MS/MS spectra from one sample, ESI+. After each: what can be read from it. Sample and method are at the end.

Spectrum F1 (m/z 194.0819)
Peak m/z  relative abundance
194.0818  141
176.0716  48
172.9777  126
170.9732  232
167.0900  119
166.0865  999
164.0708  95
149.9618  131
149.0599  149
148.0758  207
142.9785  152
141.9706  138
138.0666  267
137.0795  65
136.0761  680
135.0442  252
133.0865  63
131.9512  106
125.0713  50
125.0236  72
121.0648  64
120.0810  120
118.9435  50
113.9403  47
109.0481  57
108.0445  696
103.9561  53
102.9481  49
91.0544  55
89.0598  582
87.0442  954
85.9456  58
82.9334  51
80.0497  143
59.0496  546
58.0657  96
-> Composition C10H12NO3+; not identified further. (p = 0.91). Observed at 2.2 min.
Peaks: 58.0657 C3H8N+; 59.0496 C3H7O+; 80.0497 C5H6N+; 87.0442 C4H7O2+; 89.0598 C4H9O2+; 91.0544 C7H7+; 108.0445 C6H6NO+ loss of C4H6O2; 120.0810 C8H10N+ loss of C2H2O3; 121.0648 C8H9O+ loss of C2H3NO2; 125.0236 C6H5O3+ loss of C4H7N; 135.0442 C8H7O2+ loss of C2H5NO; 136.0761 C8H10NO+ loss of C2H2O2; 148.0758 C9H10NO+ loss of CH2O2; 149.0599 C9H9O2+ loss of CH3NO; 164.0708 C9H10NO2+ loss of CH2O; 166.0865 C9H12NO2+ loss of CO; 176.0716 C10H10NO2+ loss of H2O; 194.0818 precursor

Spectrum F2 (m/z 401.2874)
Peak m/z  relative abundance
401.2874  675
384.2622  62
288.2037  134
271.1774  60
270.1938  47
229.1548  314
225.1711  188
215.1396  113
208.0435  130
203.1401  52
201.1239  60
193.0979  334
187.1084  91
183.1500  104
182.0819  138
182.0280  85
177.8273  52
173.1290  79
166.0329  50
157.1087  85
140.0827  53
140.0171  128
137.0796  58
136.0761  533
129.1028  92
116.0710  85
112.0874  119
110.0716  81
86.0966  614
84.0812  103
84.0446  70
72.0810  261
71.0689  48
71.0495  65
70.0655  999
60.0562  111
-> C18H37N6O4+; most likely C18H36N6O4 as [M+H]+. No structure assigned. Likely class: Polypeptides. (p = 0.96). Observed at 2.0 min.
Peaks: 70.0655 C4H8N+; 71.0495 C4H7O+; 72.0810 C4H10N+; 84.0446 C4H6NO+; 84.0812 C5H10N+; 86.0966 C5H12N+; 110.0716 C5H8N3+; 112.0874 C5H10N3+; 116.0710 C5H10NO2+; 129.1028 C6H13N2O+; 136.0761 C8H10NO+; 140.0827 C6H10N3O+; 157.1087 C6H13N4O+; 173.1290 C8H17N2O2+; 182.0819 C9H12NO3+; 183.1500 C10H19N2O+; 187.1084 C8H15N2O3+; 193.0979 C10H13N2O2+; 201.1239 C9H17N2O3+; 203.1401 C9H19N2O3+; 215.1396 C10H19N2O3+; 225.1711 C11H21N4O+; 229.1548 C11H21N2O3+; 270.1938 C12H24N5O2+; 271.1774 C12H23N4O3+; 288.2037 C12H26N5O3+; 384.2622 C18H34N5O4+ loss of NH3; 401.2874 precursor

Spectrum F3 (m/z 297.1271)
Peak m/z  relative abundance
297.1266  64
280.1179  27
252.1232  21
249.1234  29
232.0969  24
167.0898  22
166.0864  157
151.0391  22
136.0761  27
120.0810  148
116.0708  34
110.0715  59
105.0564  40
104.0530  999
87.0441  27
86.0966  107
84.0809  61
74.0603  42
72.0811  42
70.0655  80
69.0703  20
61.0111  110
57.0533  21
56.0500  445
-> H-Met-Phe-OH, C14H20N2O3S, [M+H]+, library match (level 2). SMILES CSCCC(N)C(=O)NC(Cc1ccccc1)C(=O)O. Observed at 2.4 min.
Peaks: 56.0500 C3H6N+; 61.0111 C2H5S+; 70.0655 C4H8N+; 72.0811 C4H10N+; 74.0603 C3H8NO+; 84.0809 C5H10N+; 86.0966 C5H12N+; 104.0530 C4H10NS+ (piece *C(N)CCSC); 116.0708 C5H10NO2+; 120.0810 C8H10N+ phenylalanine immonium; 166.0864 C9H12NO2+ (piece *NC(Cc1ccccc1)C(=O)O); 232.0969 C13H14NO3+ loss of CH7NS; 249.1234 C13H17N2O3+ loss of CH4S; 297.1266 precursor

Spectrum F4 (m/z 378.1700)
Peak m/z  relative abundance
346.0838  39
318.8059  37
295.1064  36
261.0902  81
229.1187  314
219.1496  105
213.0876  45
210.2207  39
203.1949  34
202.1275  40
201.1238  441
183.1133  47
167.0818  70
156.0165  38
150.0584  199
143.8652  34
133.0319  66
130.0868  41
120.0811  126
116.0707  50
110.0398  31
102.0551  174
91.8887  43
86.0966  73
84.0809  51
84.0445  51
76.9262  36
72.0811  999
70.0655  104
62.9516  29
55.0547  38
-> C15H28N3O6S+; most likely C15H27N3O6S as [M+H]+. No structure assigned. Likely class: Polypeptides. (p = 0.98). Observed at 1.3 min.
Structure candidates for C15H27N3O6S [M+H]+, most likely first: Val-Glu-Met, CSCCC(NC(=O)C(CCC(=O)O)NC(=O)C(N)C(C)C)C(=O)O 0.50; not listed 0.50
Peaks: 70.0655 C4H8N+; 72.0811 C4H10N+; 84.0445 C4H6NO+; 84.0809 C5H10N+; 86.0966 C5H12N+; 102.0551 C4H8NO2+; 116.0707 C5H10NO2+; 120.0811 C8H10N+; 130.0868 C6H12NO2+; 133.0319 C5H9O2S+; 150.0584 C5H12NO2S+; 167.0818 C8H11N2O2+; 183.1133 C9H15N2O2+; 201.1238 C9H17N2O3+; 213.0876 C9H13N2O4+; 219.1496 C13H19N2O+; 229.1187 C10H17N2O4+; 261.0902 C10H17N2O4S+

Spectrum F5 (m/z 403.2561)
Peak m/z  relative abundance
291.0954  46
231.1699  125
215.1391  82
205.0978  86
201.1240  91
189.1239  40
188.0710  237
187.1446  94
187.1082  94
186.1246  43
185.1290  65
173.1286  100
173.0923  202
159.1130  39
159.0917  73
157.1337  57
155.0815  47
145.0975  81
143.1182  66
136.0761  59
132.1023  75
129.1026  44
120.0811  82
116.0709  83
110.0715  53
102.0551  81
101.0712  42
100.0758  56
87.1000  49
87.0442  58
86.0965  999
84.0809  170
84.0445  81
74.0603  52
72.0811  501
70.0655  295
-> C18H35N4O6+; most likely C18H34N4O6 as [M+H]+. No structure assigned. Likely class: Polypeptides. (p = 0.93). Observed at 2.3 min.
Peaks: 70.0655 C4H8N+; 72.0811 C4H10N+; 74.0603 C3H8NO+; 84.0445 C4H6NO+; 84.0809 C5H10N+; 86.0965 C5H12N+; 87.0442 C4H7O2+; 100.0758 C5H10NO+; 101.0712 C4H9N2O+; 102.0551 C4H8NO2+; 110.0715 C5H8N3+; 116.0709 C5H10NO2+; 120.0811 C8H10N+; 129.1026 C6H13N2O+; 132.1023 C6H14NO2+; 136.0761 C8H10NO+; 143.1182 C7H15N2O+; 145.0975 C6H13N2O2+; 155.0815 C7H11N2O2+; 157.1337 C8H17N2O+; 159.0917 C10H11N2+; 173.0923 C7H13N2O3+; 173.1286 C8H17N2O2+; 185.1290 C9H17N2O2+; 186.1246 C8H16N3O2+; 187.1082 C8H15N2O3+; 187.1446 C9H19N2O2+; 188.0710 C11H10NO2+; 201.1240 C9H17N2O3+; 205.0978 C11H13N2O2+; 215.1391 C10H19N2O3+; 231.1699 C11H23N2O3+

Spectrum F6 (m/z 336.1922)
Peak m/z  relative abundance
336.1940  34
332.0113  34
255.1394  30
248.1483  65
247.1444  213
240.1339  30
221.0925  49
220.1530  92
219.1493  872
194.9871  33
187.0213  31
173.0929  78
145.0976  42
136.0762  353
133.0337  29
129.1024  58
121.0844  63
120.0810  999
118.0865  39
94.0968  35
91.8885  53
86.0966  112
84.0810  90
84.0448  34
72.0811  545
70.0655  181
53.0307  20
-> C17H26N3O4+; most likely C17H25N3O4 as [M+H]+. No structure assigned. (p = 0.98). Observed at 1.9 min.
Structure candidates for C17H25N3O4 [M+H]+, most likely first: Phe-Val-Ala, CC(NC(=O)C(NC(=O)C(N)Cc1ccccc1)C(C)C)C(=O)O 0.45; Phe-Ala-Val, CC(NC(=O)C(N)Cc1ccccc1)C(=O)NC(C(=O)O)C(C)C 0.08; not listed 0.47
Peaks: 70.0655 C4H8N+; 72.0811 C4H10N+; 84.0810 C5H10N+; 86.0966 C5H12N+; 120.0810 C8H10N+; 129.1024 C6H13N2O+; 136.0762 C8H10NO+; 145.0976 C6H13N2O2+; 173.0929 C7H13N2O3+; 219.1493 C13H19N2O+; 221.0925 C11H13N2O3+; 247.1444 C14H19N2O2+ loss of C3H7NO2; 336.1940 precursor

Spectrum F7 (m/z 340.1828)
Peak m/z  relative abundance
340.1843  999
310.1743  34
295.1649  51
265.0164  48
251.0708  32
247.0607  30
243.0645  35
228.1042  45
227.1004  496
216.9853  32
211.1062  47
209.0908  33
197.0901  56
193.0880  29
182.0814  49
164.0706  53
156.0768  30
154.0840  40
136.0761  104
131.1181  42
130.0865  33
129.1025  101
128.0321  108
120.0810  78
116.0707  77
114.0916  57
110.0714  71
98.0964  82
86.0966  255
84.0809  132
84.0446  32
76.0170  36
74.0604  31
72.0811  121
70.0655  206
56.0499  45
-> C14H27N3NaO5+; most likely C14H27N3O5 as [M+Na]+. No structure assigned. (p = 0.91). Observed at 2.1 min.
Peaks: 56.0499 C3H6N+; 70.0655 C4H8N+; 72.0811 C4H10N+; 74.0604 C3H8NO+; 84.0446 C4H6NO+; 84.0809 C5H10N+; 86.0966 C5H12N+; 98.0964 C6H12N+; 110.0714 C5H8N3+; 114.0916 C6H12NO+; 116.0707 C5H10NO2+; 120.0810 C8H10N+; 128.0321 C3H7NNaO3+; 129.1025 C6H13N2O+; 130.0865 C6H12NO2+; 131.1181 C6H15N2O+; 136.0761 C8H10NO+; 154.0840 C6H13NNaO2+; 156.0768 C6H10N3O2+; 164.0706 C9H10NO2+; 182.0814 C9H12NO3+; 197.0901 C7H14N2NaO3+; 209.0908 C8H14N2NaO3+; 211.1062 C8H16N2NaO3+; 227.1004 C8H16N2NaO4+; 310.1743 C13H25N3NaO4+ loss of CH2O; 340.1843 precursor

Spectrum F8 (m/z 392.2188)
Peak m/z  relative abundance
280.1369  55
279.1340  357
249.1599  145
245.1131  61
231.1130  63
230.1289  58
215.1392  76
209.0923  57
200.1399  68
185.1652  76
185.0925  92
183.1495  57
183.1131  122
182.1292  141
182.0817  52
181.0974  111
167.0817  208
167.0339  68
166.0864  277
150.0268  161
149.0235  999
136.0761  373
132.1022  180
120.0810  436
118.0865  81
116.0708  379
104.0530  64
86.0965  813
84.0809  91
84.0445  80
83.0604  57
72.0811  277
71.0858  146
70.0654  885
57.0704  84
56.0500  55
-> C20H30N3O5+; most likely C20H29N3O5 as [M+H]+. No structure assigned. (p = 0.92). Observed at 2.3 min.
Structure candidates for C20H29N3O5 [M+H]+, most likely first: Leu-Pro-Tyr, CC(C)CC(N)C(=O)N1CCCC1C(=O)NC(Cc1ccc(O)cc1)C(=O)O 0.06; Ile-Pro-Tyr, CCC(C)C(N)C(=O)N1CCCC1C(=O)NC(Cc1ccc(O)cc1)C(=O)O 0.03; Leu-Tyr-Pro, CC(C)CC(N)C(=O)NC(Cc1ccc(O)cc1)C(=O)N1CCCC1C(=O)O 0.03; not listed 0.88
Peaks: 56.0500 C3H6N+; 57.0704 C4H9+; 70.0654 C4H8N+; 71.0858 C5H11+; 72.0811 C4H10N+; 83.0604 C4H7N2+; 84.0445 C4H6NO+; 84.0809 C5H10N+; 86.0965 C5H12N+; 116.0708 C5H10NO2+; 118.0865 C5H12NO2+; 120.0810 C8H10N+; 132.1022 C6H14NO2+; 136.0761 C8H10NO+; 149.0235 C8H5O3+; 166.0864 C9H12NO2+; 167.0339 C8H7O4+; 167.0817 C8H11N2O2+; 181.0974 C9H13N2O2+; 182.0817 C9H12NO3+; 182.1292 C9H16N3O+; 183.1131 C9H15N2O2+; 183.1495 C10H19N2O+; 185.0925 C8H13N2O3+; 185.1652 C10H21N2O+; 200.1399 C9H18N3O2+; 209.0923 C10H13N2O3+; 215.1392 C10H19N2O3+; 230.1289 C13H16N3O+; 231.1130 C13H15N2O2+; 245.1131 C10H17N2O5+; 249.1599 C14H21N2O2+; 279.1340 C14H19N2O4+

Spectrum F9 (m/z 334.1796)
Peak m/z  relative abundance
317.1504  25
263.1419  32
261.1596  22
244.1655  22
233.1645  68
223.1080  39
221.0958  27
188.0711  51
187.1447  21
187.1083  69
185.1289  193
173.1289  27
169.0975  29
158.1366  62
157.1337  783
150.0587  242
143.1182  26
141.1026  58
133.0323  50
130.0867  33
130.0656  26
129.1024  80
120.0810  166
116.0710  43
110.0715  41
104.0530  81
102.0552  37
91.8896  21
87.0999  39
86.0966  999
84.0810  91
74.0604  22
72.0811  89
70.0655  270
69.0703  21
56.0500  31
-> C14H28N3O4S+; most likely C14H27N3O4S as [M+H]+. No structure assigned. (p = 0.98). Observed at 2.2 min.
Structure candidates for C14H27N3O4S [M+H]+, most likely first: Ala-Ile-Met, CCC(C)C(NC(=O)C(C)N)C(=O)NC(CCSC)C(=O)O 0.30; Ala-Leu-Met, CSCCC(NC(=O)C(CC(C)C)NC(=O)C(C)N)C(=O)O 0.08; not listed 0.62
Peaks: 70.0655 C4H8N+; 72.0811 C4H10N+; 84.0810 C5H10N+; 86.0966 C5H12N+; 104.0530 C4H10NS+; 110.0715 C5H8N3+; 116.0710 C5H10NO2+; 120.0810 C8H10N+; 129.1024 C6H13N2O+; 133.0323 C5H9O2S+; 141.1026 C7H13N2O+; 150.0587 C5H12NO2S+; 157.1337 C8H17N2O+; 185.1289 C9H17N2O2+; 187.1083 C8H15N2O3+; 233.1645 C14H21N2O+

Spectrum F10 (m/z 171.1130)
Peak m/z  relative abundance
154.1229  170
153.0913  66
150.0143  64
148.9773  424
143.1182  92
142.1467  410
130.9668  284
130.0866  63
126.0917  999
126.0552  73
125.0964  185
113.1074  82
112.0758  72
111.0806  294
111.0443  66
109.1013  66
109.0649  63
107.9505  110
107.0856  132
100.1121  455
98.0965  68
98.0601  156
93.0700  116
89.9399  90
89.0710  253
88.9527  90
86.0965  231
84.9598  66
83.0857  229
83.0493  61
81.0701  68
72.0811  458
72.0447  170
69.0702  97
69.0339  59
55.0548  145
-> Composition C8H15N2O2+; not identified further. Possibly formed in the source. (p = 0.98). Observed at 2.1 min.
Peaks: 55.0548 C4H7+; 69.0339 C4H5O+; 69.0702 C5H9+; 72.0447 C3H6NO+ loss of C5H9NO; 72.0811 C4H10N+ loss of C4H5NO2; 81.0701 C6H9+ loss of C2H6N2O2; 83.0493 C5H7O+ loss of C3H8N2O; 83.0857 C6H11+ loss of C2H4N2O2; 86.0965 C5H12N+ loss of C3H3NO2; 89.0710 C3H9N2O+ loss of C5H6O; 93.0700 C7H9+ loss of CH6N2O2; 98.0601 C5H8NO+ loss of C3H7NO; 98.0965 C6H12N+ loss of C2H3NO2; 100.1121 C6H14N+ loss of C2HNO2; 109.0649 C7H9O+ loss of CH6N2O; 111.0443 C6H7O2+ loss of C2H8N2; 111.0806 C7H11O+ loss of CH4N2O; 112.0758 C6H10NO+ loss of C2H5NO; 113.1074 C6H13N2+ loss of C2H2O2; 126.0552 C6H8NO2+ loss of C2H7N; 126.0917 C7H12NO+ loss of CH3NO; 130.0866 C6H12NO2+ loss of C2H3N; 143.1182 C7H15N2O+ loss of CO

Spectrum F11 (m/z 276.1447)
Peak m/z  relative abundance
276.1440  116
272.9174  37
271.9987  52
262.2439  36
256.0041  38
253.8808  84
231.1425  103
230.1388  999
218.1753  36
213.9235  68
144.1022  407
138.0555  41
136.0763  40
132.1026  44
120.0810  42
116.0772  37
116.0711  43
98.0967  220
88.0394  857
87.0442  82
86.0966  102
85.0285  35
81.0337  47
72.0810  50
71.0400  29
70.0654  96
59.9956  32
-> C12H22NO6+; most likely C12H21NO6 as [M+H]+. No structure assigned. Likely class: Carboxylic acids and derivatives. (p = 0.96). Observed at 1.7 min.
Peaks: 70.0654 C4H8N+; 72.0810 C4H10N+; 81.0337 C5H5O+; 86.0966 C5H12N+; 87.0442 C4H7O2+; 88.0394 C3H6NO2+; 98.0967 C6H12N+; 116.0711 C5H10NO2+; 120.0810 C8H10N+; 132.1026 C6H14NO2+; 138.0555 C7H8NO2+; 144.1022 C7H14NO2+; 230.1388 C11H20NO4+ loss of CH2O2; 276.1440 precursor

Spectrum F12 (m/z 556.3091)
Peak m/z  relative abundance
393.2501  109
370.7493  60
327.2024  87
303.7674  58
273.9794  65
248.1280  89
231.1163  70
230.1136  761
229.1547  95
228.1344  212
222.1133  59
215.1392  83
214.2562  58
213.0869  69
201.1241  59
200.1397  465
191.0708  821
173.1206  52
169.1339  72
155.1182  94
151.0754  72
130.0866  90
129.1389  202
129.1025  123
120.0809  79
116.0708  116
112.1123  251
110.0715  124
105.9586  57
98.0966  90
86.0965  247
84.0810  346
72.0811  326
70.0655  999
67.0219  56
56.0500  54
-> C24H42N7O8+; most likely C24H41N7O8 as [M+H]+. No structure assigned. (p = 0.95). Observed at 2.2 min.
Structure candidates for C24H41N7O8 [M+H]+, most likely first: CCC(C)C(NC(=O)C(N)CC(N)=O)C(=O)NC(C(=O)N1CCCC1C(=O)NC(CC(N)=O)C(=O)O)C(C)C (in silico) 0.10; not listed 0.90
Peaks: 56.0500 C3H6N+; 70.0655 C4H8N+; 72.0811 C4H10N+; 84.0810 C5H10N+; 86.0965 C5H12N+; 98.0966 C6H12N+; 110.0715 C5H8N3+; 112.1123 C7H14N+; 116.0708 C5H10NO2+; 120.0809 C8H10N+; 129.1025 C6H13N2O+; 129.1389 C7H17N2+; 130.0866 C6H12NO2+; 151.0754 C9H11O2+; 155.1182 C8H15N2O+; 169.1339 C9H17N2O+; 191.0708 C11H11O3+; 200.1397 C9H18N3O2+; 201.1241 C9H17N2O3+; 213.0869 C9H13N2O4+; 215.1392 C10H19N2O3+; 222.1133 C12H16NO3+; 228.1344 C10H18N3O3+; 229.1547 C11H21N2O3+; 230.1136 C9H16N3O4+; 248.1280 C14H18NO3+

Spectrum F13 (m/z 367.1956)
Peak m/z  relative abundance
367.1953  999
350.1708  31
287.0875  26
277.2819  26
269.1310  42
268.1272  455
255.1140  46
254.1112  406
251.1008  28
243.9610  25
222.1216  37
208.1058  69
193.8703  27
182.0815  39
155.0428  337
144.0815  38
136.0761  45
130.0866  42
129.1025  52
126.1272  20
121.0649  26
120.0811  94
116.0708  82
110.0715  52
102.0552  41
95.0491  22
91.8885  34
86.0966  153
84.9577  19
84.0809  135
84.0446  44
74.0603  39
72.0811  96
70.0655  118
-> C15H28N4NaO5+; most likely C15H28N4O5 as [M+Na]+. No structure assigned. (p = 0.96). Observed at 2.1 min.
Peaks: 70.0655 C4H8N+; 72.0811 C4H10N+; 74.0603 C3H8NO+; 84.0446 C4H6NO+; 84.0809 C5H10N+; 86.0966 C5H12N+; 95.0491 C6H7O+; 102.0552 C4H8NO2+; 110.0715 C5H8N3+; 116.0708 C5H10NO2+; 120.0811 C8H10N+; 121.0649 C8H9O+; 126.1272 C8H16N+; 129.1025 C6H13N2O+; 130.0866 C6H12NO2+; 136.0761 C8H10NO+; 144.0815 C10H10N+; 155.0428 C4H8N2NaO3+; 182.0815 C9H12NO3+; 208.1058 C8H15N3NaO2+; 222.1216 C9H17N3NaO2+; 251.1008 C10H16N2NaO4+; 254.1112 C9H17N3NaO4+; 268.1272 C10H19N3NaO4+ loss of C5H9NO; 367.1953 precursor

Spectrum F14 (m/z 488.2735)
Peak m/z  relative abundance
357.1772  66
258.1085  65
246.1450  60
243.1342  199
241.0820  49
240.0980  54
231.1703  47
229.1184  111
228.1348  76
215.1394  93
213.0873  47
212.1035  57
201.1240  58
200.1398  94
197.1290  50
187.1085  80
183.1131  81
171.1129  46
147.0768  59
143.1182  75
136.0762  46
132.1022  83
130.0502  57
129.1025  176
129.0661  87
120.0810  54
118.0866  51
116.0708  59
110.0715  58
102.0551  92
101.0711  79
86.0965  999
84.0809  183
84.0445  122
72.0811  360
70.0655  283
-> C21H38N5O8+; most likely C21H37N5O8 as [M+H]+. No structure assigned. (p = 0.94). Observed at 2.3 min.
Peaks: 70.0655 C4H8N+; 72.0811 C4H10N+; 84.0445 C4H6NO+; 84.0809 C5H10N+; 86.0965 C5H12N+; 101.0711 C4H9N2O+; 102.0551 C4H8NO2+; 110.0715 C5H8N3+; 116.0708 C5H10NO2+; 118.0866 C5H12NO2+; 120.0810 C8H10N+; 129.0661 C5H9N2O2+; 129.1025 C6H13N2O+; 130.0502 C5H8NO3+; 132.1022 C6H14NO2+; 136.0762 C8H10NO+; 143.1182 C7H15N2O+; 147.0768 C5H11N2O3+; 171.1129 C8H15N2O2+; 183.1131 C9H15N2O2+; 187.1085 C8H15N2O3+; 197.1290 C10H17N2O2+; 200.1398 C9H18N3O2+; 201.1240 C9H17N2O3+; 212.1035 C9H14N3O3+; 213.0873 C9H13N2O4+; 215.1394 C10H19N2O3+; 228.1348 C10H18N3O3+; 229.1184 C10H17N2O4+; 231.1703 C11H23N2O3+; 240.0980 C10H14N3O4+; 241.0820 C10H13N2O5+; 243.1342 C11H19N2O4+; 246.1450 C10H20N3O4+; 258.1085 C10H16N3O5+; 357.1772 C15H25N4O6+

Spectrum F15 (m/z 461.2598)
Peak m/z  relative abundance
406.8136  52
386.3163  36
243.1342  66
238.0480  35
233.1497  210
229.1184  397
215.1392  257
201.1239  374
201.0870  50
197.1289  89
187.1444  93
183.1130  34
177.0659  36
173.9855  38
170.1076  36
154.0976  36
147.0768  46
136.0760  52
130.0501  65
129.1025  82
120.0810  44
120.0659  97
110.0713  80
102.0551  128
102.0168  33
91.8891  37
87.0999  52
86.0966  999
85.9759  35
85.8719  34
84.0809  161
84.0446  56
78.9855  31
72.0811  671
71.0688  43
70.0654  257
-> C20H37N4O8+; most likely C20H36N4O8 as [M+H]+. No structure assigned. (p = 0.91). Observed at 2.0 min.
Peaks: 70.0654 C4H8N+; 72.0811 C4H10N+; 84.0446 C4H6NO+; 84.0809 C5H10N+; 86.0966 C5H12N+; 102.0551 C4H8NO2+; 110.0713 C5H8N3+; 120.0659 C4H10NO3+; 120.0810 C8H10N+; 129.1025 C6H13N2O+; 130.0501 C5H8NO3+; 136.0760 C8H10NO+; 147.0768 C5H11N2O3+; 187.1444 C9H19N2O2+; 197.1289 C10H17N2O2+; 201.0870 C8H13N2O4+; 201.1239 C9H17N2O3+; 215.1392 C10H19N2O3+; 229.1184 C10H17N2O4+; 233.1497 C10H21N2O4+; 243.1342 C11H19N2O4+

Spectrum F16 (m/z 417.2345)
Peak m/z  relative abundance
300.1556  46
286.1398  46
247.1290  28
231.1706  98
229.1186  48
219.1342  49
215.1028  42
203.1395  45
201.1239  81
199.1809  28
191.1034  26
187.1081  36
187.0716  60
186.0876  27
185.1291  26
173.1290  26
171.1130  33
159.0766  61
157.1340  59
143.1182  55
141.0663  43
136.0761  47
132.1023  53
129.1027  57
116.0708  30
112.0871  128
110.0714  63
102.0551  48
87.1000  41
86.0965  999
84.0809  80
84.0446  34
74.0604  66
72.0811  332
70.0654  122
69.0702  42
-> C18H33N4O7+; most likely C18H32N4O7 as [M+H]+. No structure assigned. (p = 0.98). Observed at 2.2 min.
Peaks: 69.0702 C5H9+; 70.0654 C4H8N+; 72.0811 C4H10N+; 74.0604 C3H8NO+; 84.0809 C5H10N+; 86.0965 C5H12N+; 102.0551 C4H8NO2+; 110.0714 C5H8N3+; 112.0871 C5H10N3+; 129.1027 C6H13N2O+; 132.1023 C6H14NO2+; 136.0761 C8H10NO+; 141.0663 C6H9N2O2+; 143.1182 C7H15N2O+; 157.1340 C8H17N2O+; 159.0766 C6H11N2O3+; 187.0716 C7H11N2O4+; 201.1239 C9H17N2O3+; 203.1395 C9H19N2O3+; 215.1028 C9H15N2O4+; 219.1342 C9H19N2O4+; 229.1186 C10H17N2O4+; 231.1706 C11H23N2O3+; 286.1398 C12H20N3O5+; 300.1556 C13H22N3O5+

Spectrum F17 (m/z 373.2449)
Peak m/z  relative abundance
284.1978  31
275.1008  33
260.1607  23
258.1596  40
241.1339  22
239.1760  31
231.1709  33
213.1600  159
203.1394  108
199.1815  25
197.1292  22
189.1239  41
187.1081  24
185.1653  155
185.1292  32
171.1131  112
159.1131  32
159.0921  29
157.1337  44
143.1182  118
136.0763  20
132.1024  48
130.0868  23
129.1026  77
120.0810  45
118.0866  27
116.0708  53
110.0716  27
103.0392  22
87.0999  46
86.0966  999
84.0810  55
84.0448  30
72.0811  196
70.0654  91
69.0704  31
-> C17H33N4O5+; most likely C17H32N4O5 as [M+H]+. No structure assigned. (p = 0.93). Observed at 2.3 min.
Peaks: 70.0654 C4H8N+; 72.0811 C4H10N+; 84.0810 C5H10N+; 86.0966 C5H12N+; 116.0708 C5H10NO2+; 120.0810 C8H10N+; 129.1026 C6H13N2O+; 132.1024 C6H14NO2+; 143.1182 C7H15N2O+; 157.1337 C8H17N2O+; 171.1131 C8H15N2O2+; 185.1653 C10H21N2O+; 189.1239 C8H17N2O3+; 203.1394 C9H19N2O3+; 213.1600 C11H21N2O2+; 258.1596 C15H20N3O+

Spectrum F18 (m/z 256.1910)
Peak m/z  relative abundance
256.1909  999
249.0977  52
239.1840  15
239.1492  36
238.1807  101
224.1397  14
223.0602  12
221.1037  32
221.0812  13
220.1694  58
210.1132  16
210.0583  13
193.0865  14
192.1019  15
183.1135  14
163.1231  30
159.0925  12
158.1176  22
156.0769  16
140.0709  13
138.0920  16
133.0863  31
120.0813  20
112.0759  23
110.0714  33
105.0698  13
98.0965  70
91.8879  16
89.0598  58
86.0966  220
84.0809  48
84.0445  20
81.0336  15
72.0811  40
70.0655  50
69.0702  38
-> Composition C14H26NO3+; not identified further. (p = 0.99). Observed at 2.1 min.
Peaks: 69.0702 C5H9+; 70.0655 C4H8N+; 72.0811 C4H10N+; 81.0336 C5H5O+; 84.0445 C4H6NO+; 84.0809 C5H10N+; 86.0966 C5H12N+; 98.0965 C6H12N+; 105.0698 C8H9+; 112.0759 C6H10NO+; 120.0813 C8H10N+; 138.0920 C8H12NO+; 140.0709 C7H10NO2+; 158.1176 C8H16NO2+ loss of C6H10O; 220.1694 C14H22NO+ loss of 2 H2O; 238.1807 C14H24NO2+ loss of H2O; 256.1909 precursor
